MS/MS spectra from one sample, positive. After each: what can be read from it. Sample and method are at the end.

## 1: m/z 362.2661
(60.045) 5 C2H6NO+; (74.097) 13 C4H12N+; (81.070) 3 C6H9+; (95.086) 4 C7H11+; (107.086) 3 C8H11+; (121.102) 4; (147.044) 6; (191.179) 10 C14H23+ (C6H14NNaO3 lost); (219.174) 3 C15H23O+ (C5H14NNaO2 lost); (362.266) 100 C20H37NNaO3+ (precursor)
Annotation?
The ion is C20H37NNaO3+. This ion alone may not settle the call. tR 9.0 min.

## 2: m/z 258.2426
(57.071) 33 C4H9+; (62.061) 23 C2H8NO+ (C13H24O lost); (71.086) 20 C5H11+ (C10H21NO2 lost); (72.045) 26 C3H6NO+ (C12H26O lost); (212.237) 12 C14H30N+ (CH2O2 lost); (230.248) 100 C14H32NO+ (CO lost); (231.251) 17; (240.232) 40 C15H30NO+ (H2O lost); (241.235) 8; (258.243) 70 C15H32NO2+ (precursor)
Which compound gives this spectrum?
Likely formula C15H31NO2 ([M+H]+, ion C15H32NO2+). Likely class: Carboxylic acids and derivatives. tR 9.1 min.
Ranked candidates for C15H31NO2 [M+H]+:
- 0.20 CCCCCCCCCCCCN(C=O)CCO (in silico)
- 0.80 none of these

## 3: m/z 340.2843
(55.055) 11 C4H7+; (57.071) 10 C4H9+; (60.045) 100 C2H6NO+; (67.055) 10 C5H7+; (69.070) 26 C5H9+; (81.070) 18 C6H9+; (83.086) 24 C6H11+; (95.086) 18 C7H11+; (97.102) 19 C7H13+; (109.101) 12 C8H13+
Which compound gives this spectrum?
The ion is C20H38NO3+. tR 9.1 min.

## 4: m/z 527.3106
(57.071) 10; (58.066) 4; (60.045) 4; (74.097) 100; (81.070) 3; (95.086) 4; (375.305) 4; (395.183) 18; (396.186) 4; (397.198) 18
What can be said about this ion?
Not annotated. tR 9.1 min.

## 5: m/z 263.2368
(57.071) 27 C4H9+; (67.055) 77 C5H7+ (C13H24O lost); (69.070) 28 C5H9+ (C13H22O lost); (81.070) 100 C6H9+ (C12H22O lost); (93.070) 32 C7H9+ (C11H22O lost); (95.086) 98 C7H11+ (C11H20O lost); (109.101) 49 C8H13+ (C10H18O lost); (121.101) 36; (245.226) 29 C18H29+ (H2O lost); (263.237) 38 C18H31O+ (precursor)
What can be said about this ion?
The ion is C18H31O+. Likely class: Fatty Acyls. tR 9.1 min.

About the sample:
Source given for the study: environmental samples
Instrument: Q Exactive HF
Preparation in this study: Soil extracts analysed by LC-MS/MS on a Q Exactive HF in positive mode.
Run details: material: forest soil; method: positive mode LC-MS/MS, Q Exactive HF; setting: forest
Study: Tuebingen Forest Soil Meta-Metabolome
Repository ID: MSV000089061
